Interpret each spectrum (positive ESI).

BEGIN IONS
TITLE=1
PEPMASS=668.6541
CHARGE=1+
282.2795 999 C18H36NO+
300.2899 979 C18H38NO2+
650.6445 893 C42H84NO3+ (loss of H2O)
264.2689 711 C18H34N+
318.3006 321 C18H40NO3+
368.3892 315 C24H50NO+
632.6345 291 C42H82NO2+ (loss of 2 H2O)
265.2527 255 C18H33O+
311.2947 162 C20H39O2+
312.2980 156
END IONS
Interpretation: Likely formula C42H85NO4 ([M+H]+, ion C42H86NO4+). Likely class: Sphingolipids. tR 64.0 min.

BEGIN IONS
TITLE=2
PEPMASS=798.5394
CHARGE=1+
184.0733 999
657.5213 729 C43H70NaO3+ (loss of C2H8NO4P)
755.4993 646 C43H73NaO7P+ (loss of C2H5N)
164.0084 457 C2H8NNaO4P+
120.9663 347
487.2223 299 C25H37NaO6P+
307.2999 197 C21H39O+
675.5330 98
145.9980 87 C2H6NNaO3P+
635.5399 65
END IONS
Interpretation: Composition C45H78NNaO7P+; not identified further. tR 56.9 min.

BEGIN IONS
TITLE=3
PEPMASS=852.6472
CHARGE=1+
425.3988 999 C27H53O3+
711.6274 884 C47H83O4+ (loss of C2H8NO4P)
184.0732 751 C5H15NO4P+
95.0856 186 C7H11+
203.1794 184 C15H23+
119.0854 151 C9H11+
91.0543 135 C7H7+
109.1014 125 C8H13+
105.0699 112 C8H9+
133.1010 104 C10H13+
END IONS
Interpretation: Composition C49H91NO8P+; not identified further. Likely class: Glycerophospholipids. tR 64.6 min.

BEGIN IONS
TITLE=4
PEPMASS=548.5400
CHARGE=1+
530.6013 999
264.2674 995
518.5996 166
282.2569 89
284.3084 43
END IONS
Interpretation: [M+H-H2O]+ of Cer 18:1;O2/18:0, C36H71NO3 (rule-based lipid annotation). tR 57.7 min.

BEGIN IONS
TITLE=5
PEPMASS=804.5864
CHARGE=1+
385.2747 999 C25H37O3+
184.0735 828 C5H15NO4P+
420.3247 292
322.3476 202 C22H44N+
93.0702 92 C7H9+
91.0545 89 C7H7+
119.0858 79 C9H11+
164.0085 71
131.0858 71 C10H11+
107.0858 66 C8H11+
END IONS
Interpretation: Composition C47H83NO7P+; not identified further. Likely class: Glycerophospholipids. tR 59.7 min.

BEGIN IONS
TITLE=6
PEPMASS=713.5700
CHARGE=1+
713.5686 999 C43H78NaO6+ precursor
409.3314 270 C25H45O4+
431.3129 164 C25H44NaO4+
603.5338 155
625.5155 94 C39H70NaO4+ (loss of C4H8O2)
435.3465 94
575.5029 91
411.3466 76
457.3286 67 C27H46NaO4+
597.4851 59 C37H66NaO4+ (loss of C6H12O2)
END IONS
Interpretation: Best ion formula, uncertain: C43H78NaO6+. tR 64.4 min.

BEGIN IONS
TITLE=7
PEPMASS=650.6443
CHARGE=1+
264.2686 999 C18H34N+
650.6495 394 C42H84NO3+ precursor
282.2788 327 C18H36NO+
326.0003 149
533.6428 146
541.3610 143
116.0274 140
149.1571 140
119.0101 135
516.8201 135
END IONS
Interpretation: Fragments are those of a ceramide. Mass fits Cer 18:1;O2/24:0, C42H83NO3, as [M+H]+. tR 64.9 min.

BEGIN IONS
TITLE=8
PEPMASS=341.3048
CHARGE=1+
341.3051 999 C21H41O3+ precursor
95.0857 104 C7H11+
285.2789 85 C18H37O2+ (loss of C3H4O)
109.1013 70 C8H13+
324.9869 60
97.1013 57 C7H13+
123.1169 40 C9H15+
111.1169 28 C8H15+
267.2683 20 C18H35O+ (loss of C3H6O2)
137.1325 18 C10H17+
END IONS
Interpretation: Composition C21H41O3+; not identified further. Likely class: Glycerolipids. tR 60.7 min.

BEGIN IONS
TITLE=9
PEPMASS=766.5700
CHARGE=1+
389.3055 999 C25H41O3+
184.0733 624 C5H15NO4P+
707.4988 225 C41H72O7P+ (loss of C3H9N)
378.2775 191
146.9819 127
625.5165 66
280.3000 63 C19H38N+
766.5753 55 C44H81NO7P+ precursor
END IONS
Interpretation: Composition C44H81NO7P+; not identified further. tR 58.1 min.

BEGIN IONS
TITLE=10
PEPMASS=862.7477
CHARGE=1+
575.5030 999 C37H67O4+
589.4814 905 C37H65O5+
549.4868 772 C35H65O4+
591.4980 657 C37H67O5+
563.4667 583 C35H63O5+
207.9980 539
95.0857 449 C7H11+
565.4816 352 C35H65O5+
109.1012 325 C8H13+
184.0728 301 C9H12O4+•
END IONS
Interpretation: Precursor ion composition C53H100NO7+; no structure assigned. tR 65.7 min.

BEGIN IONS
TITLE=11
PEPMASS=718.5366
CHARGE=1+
577.5184 999 C37H69O4+ (loss of C2H8NO4P)
184.0732 690 C5H15NO4P+
95.0857 109 C7H11+
265.2524 97 C18H33O+
239.2367 64 C16H31O+
109.1014 63 C8H13+
97.1013 48 C7H13+
135.1168 47 C10H15+
END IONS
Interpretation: Composition C39H77NO8P+; not identified further. Likely class: Glycerophospholipids. tR 55.3 min.

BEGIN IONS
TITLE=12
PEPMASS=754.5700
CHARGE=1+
391.3208 999 C25H43O3+
363.2893 706 C23H39O3+
365.3050 248 C23H41O3+
364.2610 186 C18H39NO4P+
95.0857 164 C7H11+
392.2926 163 C20H43NO4P+
266.2844 118 C18H36N+
294.3156 103 C20H40N+
121.1013 96 C9H13+
109.1013 94 C8H13+
END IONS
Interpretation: [M+H]+ of PE O-38:4, C43H80NO7P. tR 58.5 min.

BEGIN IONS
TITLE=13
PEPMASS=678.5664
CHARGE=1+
381.3000 999 C23H41O4+
407.3154 899 C25H43O4+
573.4872 424 C37H65O4+ (loss of C4H11NO2)
379.2842 312 C23H39O4+
95.0856 244 C7H11+
263.2368 234 C18H31O+
109.1013 170 C8H13+
121.1013 156 C9H13+
135.1168 131 C10H15+
123.1169 127 C9H15+
END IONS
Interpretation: Likely formula C41H72O6 ([M+NH4]+, ion C41H76NO6+). Likely class: Glycerolipids. tR 60.6 min.

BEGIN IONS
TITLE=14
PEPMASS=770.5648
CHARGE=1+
184.0733 999 C5H15NO4P+
629.5499 515 C41H73O4+ (loss of C2H8NO4P)
341.3052 215 C21H41O3+
95.0857 56 C7H11+
109.1014 41 C8H13+
END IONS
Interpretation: Composition C43H81NO8P+; not identified further. tR 57.8 min.

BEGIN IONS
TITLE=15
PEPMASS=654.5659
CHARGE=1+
381.2999 999 C23H41O4+
355.2842 661 C21H39O4+
409.3313 648 C25H45O4+
549.4870 577 C35H65O4+ (loss of C4H11NO2)
383.3154 533 C23H43O4+
521.4559 229 C33H61O4+ (loss of C6H15NO2)
95.0856 196 C7H11+
265.2526 140 C18H33O+
109.1013 135 C8H13+
121.1012 103 C9H13+
END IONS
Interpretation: triacylglycerol; TG 36:1; C39H72O6; [M+NH4]+. Sum composition; the individual chains are not resolved. tR 62.0 min.

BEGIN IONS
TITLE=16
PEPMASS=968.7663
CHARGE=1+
91.0543 999 C7H7+
131.0854 683 C10H11+
95.0856 651 C7H11+
117.0698 623 C9H9+
105.0699 584 C8H9+
119.0854 510 C9H11+
93.0700 478 C7H9+
145.1011 444 C11H13+
129.0697 378 C10H9+
109.1014 337 C8H13+
END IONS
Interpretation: Likely formula C63H98O6 ([M+NH4]+, ion C63H102NO6+). Likely class: Glycerolipids. tR 68.5 min.

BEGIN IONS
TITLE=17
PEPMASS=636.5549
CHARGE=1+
339.2897 999 C21H39O3+
337.2738 932 C21H37O3+
601.5187 298 C39H69O4+ (loss of H2O + NH3)
95.0857 167 C7H11+
109.1013 118 C8H13+
263.2372 100 C18H31O+
121.1013 87 C9H13+
135.1170 83 C10H15+
123.1171 77 C9H15+
97.1013 74 C7H13+
END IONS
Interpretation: [M+NH4]+ of DG 18:1_18:2, C39H70O5 (rule-based lipid annotation). Chain lengths come from the fragments; sn-positions and double-bond positions are open. tR 58.3 min.

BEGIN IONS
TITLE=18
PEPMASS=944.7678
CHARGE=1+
599.5031 999 C39H67O4+
95.0856 544 C7H11+
121.1011 477 C9H13+
91.0543 395 C7H7+
93.0700 384 C7H9+
107.0856 378 C8H11+
105.0699 356 C8H9+
109.1011 339 C8H13+
131.0855 301 C10H11+
647.5032 288 C43H67O4+
END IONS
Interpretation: Composition C61H102NO6+; not identified further. Likely class: Glycerolipids. tR 68.4 min.

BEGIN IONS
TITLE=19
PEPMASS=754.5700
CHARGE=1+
294.3157 999 C20H40N+
95.0858 805 C7H11+
363.2895 775 C23H39O3+
391.3209 670 C25H43O3+
93.0701 643 C7H9+
121.1013 529 C9H13+
107.0858 426 C8H11+
266.2848 385 C18H36N+
392.2926 378 C20H43NO4P+
135.1170 368 C10H15+
END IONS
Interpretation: Composition C43H81NO7P+; not identified further. Likely class: Glycerophospholipids. tR 59.6 min.

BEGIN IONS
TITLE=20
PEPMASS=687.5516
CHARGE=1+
687.5538 999 C41H76NaO6+ precursor
577.5186 193
409.3317 179 C25H45O4+
431.3134 128 C25H44NaO4+
383.3159 115 C23H43O4+
599.5005 113 C37H68NaO4+ (loss of C4H8O2)
405.2976 78 C23H42NaO4+
265.2526 27 C18H33O+
95.0856 22 C7H11+
109.1013 17 C8H13+
END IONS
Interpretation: Likely formula C41H76O6 ([M+Na]+, ion C41H76NaO6+). tR 64.2 min.

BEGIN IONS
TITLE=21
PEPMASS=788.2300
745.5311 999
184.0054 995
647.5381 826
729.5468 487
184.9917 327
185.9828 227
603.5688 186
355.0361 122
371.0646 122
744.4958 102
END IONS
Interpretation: Unassigned. tR 53.8 min.

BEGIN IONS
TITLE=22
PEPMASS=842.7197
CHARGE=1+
184.0732 999
545.4562 698 C35H61O4+
571.4720 613 C37H63O4+
547.4713 382 C35H63O4+
95.0856 337 C7H11+
599.5026 321 C39H67O4+
121.1012 318 C9H13+
135.1169 261 C10H15+
109.1013 246 C8H13+
123.1168 152 C9H15+
END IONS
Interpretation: [M+NH4]+ of TG 50:5, C53H92O6 (rule-based lipid annotation). Only the total of carbons and double bonds is known. tR 67.6 min.

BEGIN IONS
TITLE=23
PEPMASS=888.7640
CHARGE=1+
589.4827 999 C37H65O5+
591.4984 891 C37H67O5+
601.5186 833 C39H69O4+
575.5034 759 C37H67O4+
615.4963 644 C39H67O5+
95.0856 552 C7H11+
109.1014 456 C8H13+
135.1169 281 C10H15+
123.1167 276 C9H15+
279.2319 273 C18H31O2+
END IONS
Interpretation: Composition C55H102NO7+; not identified further. Likely class: Glycerolipids. tR 66.1 min.

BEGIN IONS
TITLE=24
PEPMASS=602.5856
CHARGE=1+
262.2530 999 C18H32N+
280.2635 160 C18H34NO+
250.2529 110 C17H32N+
END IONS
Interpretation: Composition C40H76NO2+; not identified further. Likely class: Fatty Acyls. tR 61.2 min.

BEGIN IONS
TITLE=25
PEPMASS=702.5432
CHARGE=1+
339.2898 999 C21H39O3+
313.2740 170 C19H37O3+
364.2613 153 C18H39NO4P+
266.2845 99 C18H36N+
END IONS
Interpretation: Composition C39H77NO7P+; not identified further. Likely class: Glycerophospholipids. tR 57.0 min.

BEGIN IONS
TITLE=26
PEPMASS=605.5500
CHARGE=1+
95.0859 999 C7H11+
109.1015 658 C8H13+
97.1015 504 C7H13+
121.1015 474 C9H13+
135.1171 442 C10H15+
605.5492 382 C39H73O4+ precursor
123.1171 291 C9H15+
111.1171 226 C8H15+
149.1328 222 C11H17+
93.0702 202 C7H9+
END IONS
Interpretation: Composition C39H73O4+; not identified further. Likely class: Glycerolipids. tR 71.2 min.

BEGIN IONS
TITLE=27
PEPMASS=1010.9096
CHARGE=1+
689.6425 999 C45H85O4+
95.0856 573 C7H11+
203.1789 509 C15H23+
109.1012 383 C8H13+
119.0854 343 C9H11+
121.1013 326 C9H13+
133.1012 319 C10H13+
627.5333 307 C41H71O4+
91.0542 279 C7H7+
105.0701 259 C8H9+
END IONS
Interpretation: triacylglycerol; TG 62:5; C65H116O6; [M+NH4]+. Only the total of carbons and double bonds is known. tR 72.8 min.

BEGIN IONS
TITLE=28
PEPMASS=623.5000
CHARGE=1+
184.0735 999 C9H12O4+•
95.0858 843 C7H11+
91.0545 789 C7H7+
131.0858 622 C10H11+
105.0701 541 C8H9+
117.0701 497 C9H9+
93.0702 492 C7H9+
119.0857 482 C9H11+
109.1015 455 C8H13+
145.1014 316 C11H13+
END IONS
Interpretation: Precursor ion composition C41H67O4+; no structure assigned. tR 51.4 min.

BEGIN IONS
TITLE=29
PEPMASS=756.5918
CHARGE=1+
367.3209 999 C23H43O3+
146.9819 247
390.2770 165 C20H41NO4P+
573.4850 108
551.5029 105 C35H67O4+
292.3002 104 C20H38N+
184.0732 67 C5H15NO4P+
95.0857 56 C7H11+
339.2897 51 C21H39O3+
109.1014 44 C8H13+
END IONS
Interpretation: Composition C43H83NO7P+; not identified further. Likely class: Glycerophospholipids. tR 60.1 min.

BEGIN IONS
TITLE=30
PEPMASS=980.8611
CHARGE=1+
95.0856 999 C7H11+
681.5809 870 C45H77O4+
631.5654 683 C41H75O4+
121.1013 570 C9H13+
109.1013 511 C8H13+
135.1169 504 C10H15+
603.5323 459 C39H71O4+
653.5510 418 C43H73O4+
119.0855 351 C9H11+
123.1171 341 C9H15+
END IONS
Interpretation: Lipid: TG 60:6 (C63H110O6, [M+NH4]+). Sum composition; the individual chains are not resolved. tR 71.4 min.

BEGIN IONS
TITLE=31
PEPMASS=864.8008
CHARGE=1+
591.5349 999 C38H71O4+
577.5187 934 C37H69O4+
565.5189 874 C36H69O4+
95.0857 256 C7H11+
109.1014 191 C8H13+
265.2528 182 C18H33O+
97.1014 155 C7H13+
563.5046 134 C36H67O4+
123.1169 121 C9H15+
239.2371 108 C16H31O+
END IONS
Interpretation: Level 3: TG 51:1 | C54H102O6 | [M+NH4]+. Sum composition; the individual chains are not resolved. tR 71.2 min.

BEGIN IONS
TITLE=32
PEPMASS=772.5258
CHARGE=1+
184.0733 999 C5H15NO4P+
385.2739 583 C25H37O3+
91.0544 306 C7H7+
93.0701 290 C7H9+
119.0856 250 C9H11+
290.2843 250 C20H36N+
131.0856 225 C10H11+
105.0700 223 C8H9+
388.2614 219 C20H39NO4P+
95.0857 210 C7H11+
END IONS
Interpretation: Composition C45H75NO7P+; not identified further. Likely class: Glycerophospholipids. tR 51.0 min.

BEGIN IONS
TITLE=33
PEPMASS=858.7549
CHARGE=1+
561.4882 999 C36H65O4+
587.5031 716 C38H67O4+
573.4877 715 C37H65O4+
95.0857 285 C7H11+
121.1013 201 C9H13+
109.1014 199 C8H13+
135.1170 179 C10H15+
263.2371 173 C18H31O+
123.1169 144 C9H15+
237.2214 129 C16H29O+
END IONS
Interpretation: Level 3: TG 51:4 | C54H96O6 | [M+NH4]+. Sum composition; the individual chains are not resolved. tR 68.9 min.

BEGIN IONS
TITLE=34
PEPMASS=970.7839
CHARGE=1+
91.0543 999 C7H7+
625.5195 874 C41H69O4+
131.0856 828 C10H11+
95.0855 803 C7H11+
119.0855 774 C9H11+
105.0700 758 C8H9+
133.1010 655 C10H13+
93.0700 626 C7H9+
109.1013 591 C8H13+
117.0699 582 C9H9+
END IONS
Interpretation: Best ion formula, uncertain: C63H104NO6+. tR 68.8 min.

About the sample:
Source: Mus musculus
MS platform: LTQ Orbitrap Velos
Preparation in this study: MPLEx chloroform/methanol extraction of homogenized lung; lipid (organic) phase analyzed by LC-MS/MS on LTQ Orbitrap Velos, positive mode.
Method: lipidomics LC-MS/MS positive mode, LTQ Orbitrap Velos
Treatment: mock infection (PBS)
Time: 4 days
Material: lung
Dataset: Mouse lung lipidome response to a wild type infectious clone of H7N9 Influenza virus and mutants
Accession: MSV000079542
